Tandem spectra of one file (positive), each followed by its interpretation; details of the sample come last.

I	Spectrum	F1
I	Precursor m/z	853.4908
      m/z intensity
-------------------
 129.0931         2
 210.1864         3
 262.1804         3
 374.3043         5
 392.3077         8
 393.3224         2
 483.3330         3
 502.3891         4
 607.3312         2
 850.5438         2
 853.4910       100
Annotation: Unassigned. Observed at 451 s.

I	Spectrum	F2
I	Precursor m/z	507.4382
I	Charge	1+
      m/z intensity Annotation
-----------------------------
 105.0691        10   C8H9+
 107.0854         6  C8H11+
 111.1204         6
 121.0992         9
 134.0949         6
 135.1189         8
 149.1326         9 C11H17+
 151.1500         6
 154.1013         6
 157.1219         7 C9H17O2+
 163.1467         8
 167.1449         5
 177.1667         7
 179.1826         6
 195.1203         5
 219.2105        21 C16H27+
 237.2204        64 C16H29O+
 255.2318        28 C16H31O2+
 256.2310         5
 256.2614        20
 311.1843         4
 358.3071        16
 359.3167         6 C21H43O4+
 473.4364         7
 474.4350         4
 491.4449         5
 505.3079         5
 507.4388       100 C30H60NaO4+ precursor
Annotation: The ion is C30H60NaO4+. Another ion of the same compound would help confirm this. Observed at 467 s.

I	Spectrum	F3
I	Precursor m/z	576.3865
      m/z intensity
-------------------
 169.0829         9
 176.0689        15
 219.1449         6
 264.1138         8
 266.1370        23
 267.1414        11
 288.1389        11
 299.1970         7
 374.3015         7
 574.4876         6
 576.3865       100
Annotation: Unknown. Observed at 467 s.

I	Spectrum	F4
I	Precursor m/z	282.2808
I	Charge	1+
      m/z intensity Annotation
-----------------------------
 100.0757         3 C5H10NO+
 107.0851         2  C8H11+
 111.0811         2 C7H11O+
 111.1167         2  C8H15+
 114.0918         4 C6H12NO+
 121.1004         4  C9H13+
 125.0965         3 C8H13O+
 128.1073         3 C7H14NO+
 135.1167         6 C10H15+
 139.1126         3 C9H15O+
 142.1228         5 C8H16NO+
 149.1330         6 C11H17+
 151.1478         2 C11H19+
 153.1276         2 C10H17O+
 156.1391         3 C9H18NO+
 163.1484         4
 170.1538         3 C10H20NO+
 177.1642         3
 184.1698         3 C11H22NO+ loss of C7H14
 191.1801         2
 198.1864         3 C12H24NO+ loss of C6H12
 212.2007         3 C13H26NO+ loss of C5H10
 226.2166         2 C14H28NO+ loss of C4H8
 247.2421        19 C18H31+ loss of H2O + NH3
 248.2458         4
 265.2534        23 C18H33O+ loss of NH3
 266.2559         5
 282.2805       100 C18H36NO+ precursor
Annotation: FA 18:1 amide, C18H35NO, [M+H]+ (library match). Double-bond position and branching are not determined. Observed at 475 s.

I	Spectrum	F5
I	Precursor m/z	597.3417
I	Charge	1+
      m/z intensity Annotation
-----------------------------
 105.0328         1  C7H5O+
 143.0478         1
 149.0597         3 C9H9O2+
 150.0640         2
 151.0654         1
 157.0245         1
 172.0532         1
 187.0373         1 C9H8NaO3+
 190.0199         1
 216.0777         1 C13H12O3+•
 231.0607         2
 234.0491         1 C10H11NaO5+•
 246.0870         1
 259.0943         2 C13H16NaO4+
 271.1504         1 C12H24NaO5+
 275.0871         1
 278.0724         1
 278.2204         1
 347.1498         1 C19H23O6+
 348.1493         1
 475.3006         2 C26H44NaO6+
 485.2123         1 C25H34NaO8+
 525.2532         1
 539.2684         1
 594.3897         2
 594.4994         1
 595.3984         1
 597.3416       100 C33H50NaO8+ precursor
Annotation: Ion C33H50NaO8+, likely [M+Na]+ of C33H50O8; structure open. Another ion of the same compound would help confirm this. Observed at 487 s.

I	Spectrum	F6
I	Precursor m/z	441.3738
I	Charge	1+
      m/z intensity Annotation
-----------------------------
  95.0851         4  C7H11+
 107.0501         4  C7H7O+
 107.0849         8  C8H11+
 121.1025         4
 123.1184         4
 125.0963         4 C8H13O+
 131.0856         7 C10H11+
 133.1007         5 C10H13+
 135.1171         6 C10H15+
 143.0890         3
 145.1004        13 C11H13+
 147.1150         6
 149.1310         6
 161.1331         4 C12H17+
 163.1471        10 C12H19+
 164.1541         6
 179.1394         6
 189.1361         3
 253.1920         4
 269.1944         4
 271.2120         5
 277.2526        18 C19H33O+
 278.2593         4
 289.2189         4
 405.3578         4
 423.3614         6 C30H47O+ loss of H2O
 424.3612         6
 441.3728       100 C30H49O2+ precursor
Annotation: The ion is C30H49O2+. Observed at 492 s.

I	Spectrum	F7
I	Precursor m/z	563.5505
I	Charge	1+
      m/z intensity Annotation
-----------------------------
 114.0913         9 C6H12NO+
 123.1164         6  C9H15+
 128.1059         6 C7H14NO+
 135.1141         4
 149.1353         5
 173.0992         6
 198.1913         5
 247.2467         6
 265.2431         6
 274.2155         5 C18H28NO+
 282.2792       100 C18H36NO+
 283.2797        25
 283.3418         4
 544.4684         4
 561.4501        16
Annotation: The ion is C36H71N2O2+. Observed at 498 s.

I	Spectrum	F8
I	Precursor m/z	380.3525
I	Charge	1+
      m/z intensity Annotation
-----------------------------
  95.0865         7  C7H11+
 107.0867        11
 109.1019         9  C8H13+
 121.1000         5  C9H13+
 123.1189        10
 131.0863         7 C10H11+
 135.1189         6
 151.1486         6 C11H19+
 161.1297         7
 183.1427         6
 193.1948         6 C14H25+
 196.1146         4
 205.1938         5 C15H25+
 209.1497         6
 223.2103         5
 251.2014         6 C16H27O2+
 265.2134         5
 279.2333         8 C18H31O2+
 304.2585         6
 317.3238         6
 327.3207         6
 335.3293         6 C23H43O+ loss of CH3NO
 345.3169         8 C24H41O+ loss of H2O + NH3
 363.3265       100 C24H43O2+ loss of NH3
 364.3297        18
 365.3287         4
 378.2179        13
 380.3529        64 C24H46NO2+ precursor
Annotation: The ion is C24H46NO2+. Observed at 514 s.

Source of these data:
Sample origin: Cyanobacteria
Acquired on: maXis
Study design: A library of fractions from cyanobacterial collections was profiled by LC-MS/MS for natural product discovery on plates 32, 33 and 34. Runs are fractions of different collections plus solvent blanks; no experimental groups are compared.
Project: Cyanobacteria Plate 32 33 34
